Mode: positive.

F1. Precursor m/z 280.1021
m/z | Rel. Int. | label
280.101 | 111 | precursor
262.092 | 999 | C10H16NO7+ (H2O lost)
244.081 | 726 | C10H14NO6+ (2 H2O lost)
234.096 | 85 | C9H16NO6+ (CH2O2 lost)
226.071 | 512 | C10H12NO5+ (3 H2O lost)
216.086 | 287 | C9H14NO5+ (CH2O2 + H2O lost)
208.060 | 114 | C10H10NO4+ (H8O4 lost)
198.076 | 65 | C9H12NO4+ (CH6O4 lost)
184.060 | 33 | 
180.065 | 518 | C9H10NO3+
162.055 | 62 | C9H8NO2+
148.060 | 108 | C5H10NO4+
142.049 | 41 | C6H8NO3+
131.057 | 79 | 
130.050 | 156 | C5H8NO3+
104.106 | 40 | C5H14NO+
102.055 | 63 | C4H8NO2+
97.028 | 174 | C5H5O2+
85.028 | 54 | C4H5O2+
84.044 | 54 | C4H6NO+
81.033 | 242 | C5H5O+
69.033 | 34 | 
Annotation?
Ion C10H18NO8+, likely [M+H]+ of C10H17NO8; structure open. Likely class: Carboxylic acids and derivatives. Retention time: 1.9 min.
Structure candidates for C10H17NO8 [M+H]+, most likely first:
- O=C(O)CCC(NCC1(O)OCC(O)C1O)C(=O)O (in silico), p=7%
- O=C(O)CCC(NCC(=O)C(O)C(O)CO)C(=O)O (in silico), p=4%
- NC(CCC(=O)O)C(=O)OCC1OC(O)C(O)C1O, p=4%
- not listed, p=85%

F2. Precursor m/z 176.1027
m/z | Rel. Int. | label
176.103 | 32 | precursor
159.076 | 999 | C6H11N2O3+ (NH3 lost)
116.070 | 80 | C5H10NO2+ (piece *CCCC(N)C(=O)O)
115.086 | 140 | C5H11N2O+ (CH3NO2 lost)
114.055 | 65 | C5H8NO2+ (CH6N2O lost)
113.071 | 390 | C5H9N2O+ (CH5NO2 lost)
70.065 | 273 | C4H8N+
Annotation?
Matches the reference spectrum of Citrulline. Formula C6H13N3O3, ion [M+H]+, structure NC(=O)NCCCC(N)C(=O)O. Class: Organic acids and derivatives > Carboxylic acids and derivatives. Retention time: 1.6 min.

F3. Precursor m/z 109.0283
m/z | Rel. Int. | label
109.028 | 999 | precursor
81.033 | 945 | C5H5O+ (CO lost)
55.018 | 184 | C3H3O+ (C3H2O lost)
53.039 | 282 | C4H5+ (C2O2 lost)
What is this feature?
Ion formula C6H5O2+; adduct and structure open. Retention time: 1.6 min.

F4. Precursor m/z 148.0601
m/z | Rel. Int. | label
148.060 | 91 | precursor
130.050 | 298 | C5H8NO3+ (H2O lost)
120.032 | 347 | 
102.055 | 376 | C4H8NO2+ (CH2O2 lost)
84.044 | 999 | C4H6NO+ (CH2O2 + H2O lost)
Annotation?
Ion formula C5H10NO4+; adduct and structure open. Retention time: 1.7 min.

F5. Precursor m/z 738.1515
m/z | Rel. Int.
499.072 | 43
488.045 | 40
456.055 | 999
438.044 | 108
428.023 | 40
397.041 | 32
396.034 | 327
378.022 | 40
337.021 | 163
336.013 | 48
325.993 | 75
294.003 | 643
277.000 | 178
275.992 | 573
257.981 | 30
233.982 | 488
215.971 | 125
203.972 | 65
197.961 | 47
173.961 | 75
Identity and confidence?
Unknown. Retention time: 1.9 min.

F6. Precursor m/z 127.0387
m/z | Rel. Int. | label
127.039 | 999 | precursor
110.024 | 6 | 
109.028 | 198 | C6H5O2+ (H2O lost)
99.044 | 98 | C5H7O2+ (CO lost)
98.036 | 6 | 
97.028 | 44 | C5H5O2+ (CH2O lost)
85.028 | 24 | C4H5O2+ (C2H2O lost)
84.044 | 36 | 
83.049 | 23 | C5H7O+ (CO2 lost)
83.013 | 20 | C4H3O2+ (C2H4O lost)
81.033 | 179 | C5H5O+ (CH2O2 lost)
71.049 | 62 | C4H7O+ (C2O2 lost)
69.034 | 105 | C4H5O+ (C2H2O2 lost)
57.034 | 13 | C3H5O+ (C3H2O2 lost)
55.055 | 15 | C4H7+ (C2O3 lost)
55.018 | 44 | C3H3O+ (C3H4O2 lost)
53.039 | 78 | C4H5+ (C2H2O3 lost)
53.002 | 8 | 
Identity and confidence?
Ion formula C6H7O3+; adduct and structure open. Retention time: 1.7 min.

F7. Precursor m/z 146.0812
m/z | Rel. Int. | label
146.081 | 50 | precursor
100.076 | 58 | C5H10NO+ (CH2O2 lost)
87.044 | 999 | C4H7O2+ (C2H5NO lost)
60.081 | 569 | C3H10N+ (C3H2O3 lost)
Annotation?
Ion C6H12NO3+, likely [M+H]+ of C6H11NO3; structure open. Retention time: 2.0 min.

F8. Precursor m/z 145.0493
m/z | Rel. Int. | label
145.050 | 214 | precursor
127.039 | 176 | C6H7O3+ (H2O lost)
109.028 | 114 | C6H5O2+ (2 H2O lost)
101.023 | 37 | 
99.063 | 230 | 
99.044 | 332 | C5H7O2+ (CH2O2 lost)
98.060 | 50 | 
97.028 | 297 | C5H5O2+ (CH4O2 lost)
85.028 | 999 | C4H5O2+ (C2H4O2 lost)
83.013 | 127 | C4H3O2+ (C2H6O2 lost)
81.033 | 140 | C5H5O+ (CH2O2 + H2O lost)
73.028 | 32 | 
71.049 | 142 | C4H7O+ (C2H2O3 lost)
69.034 | 332 | C4H5O+ (C2H4O3 lost)
61.029 | 196 | C2H5O2+ (C4H4O2 lost)
57.034 | 129 | C3H5O+ (C3H4O3 lost)
55.018 | 91 | C3H3O+ (C3H6O3 lost)
53.039 | 47 | C4H5+ (C2H4O4 lost)
What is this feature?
Ion formula C6H9O4+; adduct and structure open. Retention time: 1.9 min.

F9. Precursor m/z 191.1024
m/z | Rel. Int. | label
191.102 | 52 | precursor
173.092 | 132 | C7H13N2O3+ (H2O lost)
149.012 | 32 | 
148.060 | 33 | 
130.050 | 179 | C5H8NO3+ (C2H7NO lost)
120.065 | 999 | C4H10NO3+ (C3H5NO lost)
112.039 | 39 | 
102.055 | 107 | C4H8NO2+ (C3H7NO2 lost)
88.039 | 68 | C3H6NO2+
84.044 | 46 | C4H6NO+
74.060 | 102 | C3H8NO+
Identity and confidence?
Ion formula C7H15N2O4+; adduct and structure open. Likely class: Carboxylic acids and derivatives. Retention time: 1.8 min.

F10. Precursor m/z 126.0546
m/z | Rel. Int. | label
126.055 | 311 | precursor
109.028 | 31 | 
108.044 | 63 | C6H6NO+ (H2O lost)
108.011 | 153 | 
98.060 | 131 | C5H8NO+ (CO lost)
96.044 | 171 | C5H6NO+ (CH2O lost)
84.044 | 999 | C4H6NO+ (C2H2O lost)
81.033 | 47 | C5H5O+ (CH3NO lost)
80.049 | 115 | C5H6N+ (CH2O2 lost)
71.060 | 37 | 
70.065 | 42 | C4H8N+ (C2O2 lost)
56.050 | 40 | 
Best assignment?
Ion formula C6H8NO2+; adduct and structure open. Possibly formed in the source. Retention time: 1.8 min.

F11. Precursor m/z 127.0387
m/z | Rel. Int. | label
127.039 | 999 | precursor
109.028 | 203 | C6H5O2+ (H2O lost)
99.044 | 79 | C5H7O2+ (CO lost)
97.028 | 75 | C5H5O2+ (CH2O lost)
85.048 | 12 | 
85.028 | 24 | C4H5O2+ (C2H2O lost)
84.044 | 50 | 
83.049 | 25 | C5H7O+ (CO2 lost)
83.013 | 34 | C4H3O2+ (C2H4O lost)
81.033 | 212 | C5H5O+ (CH2O2 lost)
71.049 | 67 | C4H7O+ (C2O2 lost)
71.013 | 7 | 
69.034 | 212 | C4H5O+ (C2H2O2 lost)
61.029 | 9 | C2H5O2+ (C4H2O lost)
57.034 | 17 | C3H5O+ (C3H2O2 lost)
56.050 | 9 | 
55.054 | 19 | C4H7+ (C2O3 lost)
55.018 | 52 | C3H3O+ (C3H4O2 lost)
53.039 | 76 | C4H5+ (C2H2O3 lost)
What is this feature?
Ion formula C6H7O3+; adduct and structure open. Retention time: 1.8 min.

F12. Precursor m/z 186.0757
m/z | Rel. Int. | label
186.076 | 454 | precursor
168.065 | 248 | C8H10NO3+ (H2O lost)
144.065 | 458 | C6H10NO3+ (C2H2O lost)
140.070 | 37 | 
138.055 | 999 | C7H8NO2+ (CH4O2 lost)
127.039 | 55 | C6H7O3+ (C2H5NO lost)
126.055 | 311 | C6H8NO2+ (C2H4O2 lost)
114.055 | 31 | 
109.028 | 35 | 
98.060 | 106 | C5H8NO+ (C3H4O3 lost)
97.028 | 37 | 
96.044 | 74 | C5H6NO+ (C3H6O3 lost)
88.087 | 45 | 
85.028 | 31 | 
84.044 | 42 | C4H6NO+
71.060 | 56 | 
60.045 | 30 | 
What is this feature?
Ion formula C8H12NO4+; adduct and structure open. Likely class: Organooxygen compounds. Retention time: 1.8 min.
Structure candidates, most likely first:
- N-acetylglucosamine, CC(=O)NC1C(O)OC(CO)C(O)C1O as [M+H-2H2O]+, p=30%
- N-Acetyl-D-Mannosamine, CC(=O)NC(C=O)C(O)C(O)C(O)CO as [M+H-2H2O]+, p=13%
- CC(=O)NC1C2OCC(O2)C(O)C1O as [M+H-H2O]+, p=9%
- 2-Acetamidoglucal, CC(=O)NC1=COC(CO)C(O)C1O as [M+H-H2O]+, p=8%
- CC(=O)NC1=CC(O)C(CO)OC1O as [M+H-H2O]+, p=6%
- not listed, p=34%

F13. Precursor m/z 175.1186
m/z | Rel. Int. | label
175.119 | 999 | precursor
158.092 | 168 | C6H12N3O2+ (NH3 lost)
157.109 | 24 | C6H13N4O+ (H2O lost)
157.061 | 16 | 
147.076 | 23 | 
132.958 | 20 | 
130.097 | 180 | C5H12N3O+ (CH3NO lost)
116.070 | 431 | C5H10NO2+ (CH5N3 lost)
115.039 | 254 | 
114.055 | 42 | 
112.087 | 33 | C5H10N3+ (CH5NO2 lost)
102.055 | 30 | 
100.989 | 19 | 
97.028 | 118 | 
87.055 | 22 | 
85.028 | 55 | 
84.081 | 17 | 
72.081 | 44 | C4H10N+
70.065 | 402 | C4H8N+
70.029 | 17 | 
61.040 | 256 | 
60.056 | 498 | 
What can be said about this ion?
Level 3: C6H14N4O2 | [M+H]+ | Arginine or isomer | N=C(N)NCCCC(N)C(=O)O. Class: Organic acids and derivatives > Carboxylic acids and derivatives. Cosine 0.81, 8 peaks. Retention time: 1.6 min.

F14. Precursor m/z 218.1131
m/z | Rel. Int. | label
218.114 | 191 | precursor
201.087 | 212 | C8H13N2O4+ (NH3 lost)
184.060 | 188 | 
183.076 | 63 | C8H11N2O3+ (H2O + NH3 lost)
147.076 | 999 | C5H11N2O3+ (C3H5NO lost)
131.089 | 39 | 
130.050 | 383 | C5H8NO3+ (piece *C(CCC(N)=O)C(=O)O)
89.071 | 150 | C3H9N2O+
84.080 | 32 | 
84.044 | 46 | C4H6NO+
Best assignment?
Level 2: Alanyl-l-glutamine | C8H15N3O4 | [M+H]+ | C(=O)(NC(CCC(N)=O)C(=O)O)C(C)N. Compound class: Organic acids and derivatives / Carboxylic acids and derivatives. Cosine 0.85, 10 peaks. Retention time: 1.7 min.

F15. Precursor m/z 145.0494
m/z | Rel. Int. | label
145.050 | 129 | precursor
127.039 | 158 | C6H7O3+ (H2O lost)
109.028 | 107 | C6H5O2+ (2 H2O lost)
101.023 | 31 | 
99.044 | 289 | C5H7O2+ (CH2O2 lost)
97.028 | 313 | C5H5O2+ (CH4O2 lost)
85.028 | 999 | C4H5O2+ (C2H4O2 lost)
83.013 | 99 | C4H3O2+ (C2H6O2 lost)
81.033 | 141 | C5H5O+ (CH2O2 + H2O lost)
71.049 | 102 | C4H7O+ (C2H2O3 lost)
69.034 | 354 | C4H5O+ (C2H4O3 lost)
61.029 | 192 | C2H5O2+ (C4H4O2 lost)
57.034 | 116 | C3H5O+ (C3H4O3 lost)
55.018 | 80 | C3H3O+ (C3H6O3 lost)
53.039 | 82 | C4H5+ (C2H4O4 lost)
Which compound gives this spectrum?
Ion formula C6H9O4+; adduct and structure open. Retention time: 1.8 min.

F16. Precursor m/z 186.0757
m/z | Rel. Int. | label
186.076 | 384 | precursor
168.065 | 251 | C8H10NO3+ (H2O lost)
144.065 | 465 | C6H10NO3+ (C2H2O lost)
138.055 | 999 | C7H8NO2+ (CH4O2 lost)
127.039 | 53 | C6H7O3+ (C2H5NO lost)
126.055 | 321 | C6H8NO2+ (C2H4O2 lost)
109.028 | 40 | 
98.060 | 93 | C5H8NO+ (C3H4O3 lost)
97.028 | 35 | 
96.044 | 68 | C5H6NO+ (C3H6O3 lost)
84.044 | 42 | C4H6NO+
60.045 | 33 | 
What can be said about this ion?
Ion formula C8H12NO4+; adduct and structure open. Likely class: Organooxygen compounds. Retention time: 1.9 min.
Structure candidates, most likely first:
- N-acetylglucosamine, CC(=O)NC1C(O)OC(CO)C(O)C1O as [M+H-2H2O]+, p=30%
- N-Acetyl-D-Mannosamine, CC(=O)NC(C=O)C(O)C(O)C(O)CO as [M+H-2H2O]+, p=13%
- CC(=O)NC1C2OCC(O2)C(O)C1O as [M+H-H2O]+, p=9%
- 2-Acetamidoglucal, CC(=O)NC1=COC(CO)C(O)C1O as [M+H-H2O]+, p=8%
- CC(=O)NC1=CC(O)C(CO)OC1O as [M+H-H2O]+, p=6%
- not listed, p=34%

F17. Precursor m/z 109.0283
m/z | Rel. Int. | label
109.028 | 985 | precursor
81.033 | 999 | C5H5O+ (CO lost)
55.018 | 187 | C3H3O+ (C3H2O lost)
53.039 | 355 | C4H5+ (C2O2 lost)
Identity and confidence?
Ion formula C6H5O2+; adduct and structure open. Retention time: 1.9 min.

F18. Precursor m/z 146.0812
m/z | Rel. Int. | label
146.081 | 999 | precursor
128.070 | 57 | C6H10NO2+ (H2O lost)
100.076 | 999 | C5H10NO+ (CH2O2 lost)
82.065 | 123 | C5H8N+ (CH2O2 + H2O lost)
What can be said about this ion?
Ion C6H12NO3+, likely [M+H]+ of C6H11NO3; structure open. Likely class: Carboxylic acids and derivatives. Retention time: 1.6 min.
Structure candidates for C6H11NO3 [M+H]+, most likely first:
- CN1CC(O)CC1C(=O)O, p=30%
- O=C(O)C1CCC(O)CN1, p=9%
- not listed, p=61%

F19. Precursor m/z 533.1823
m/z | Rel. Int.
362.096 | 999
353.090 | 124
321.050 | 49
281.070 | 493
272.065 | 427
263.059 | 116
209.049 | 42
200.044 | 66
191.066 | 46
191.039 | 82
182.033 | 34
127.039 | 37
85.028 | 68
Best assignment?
Not annotated. Retention time: 1.9 min.

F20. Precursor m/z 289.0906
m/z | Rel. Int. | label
289.092 | 64 | precursor
163.060 | 32 | 
145.049 | 393 | C6H9O4+
127.039 | 501 | C6H7O3+
117.055 | 33 | 
109.028 | 105 | C6H5O2+
99.044 | 79 | C5H7O2+
97.028 | 620 | C5H5O2+
91.039 | 87 | C3H7O3+
85.028 | 999 | C4H5O2+
81.033 | 56 | C5H5O+
73.028 | 40 | C3H5O2+
69.033 | 139 | C4H5O+
61.029 | 66 | C2H5O2+
What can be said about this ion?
Ion formula C12H17O8+; adduct and structure open. Retention time: 1.8 min.

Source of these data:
Organism or sample type: Homo sapiens
Material: vaginal fluid
Method: LC-MS/MS positive, data-dependent MS2 setting IE2
Data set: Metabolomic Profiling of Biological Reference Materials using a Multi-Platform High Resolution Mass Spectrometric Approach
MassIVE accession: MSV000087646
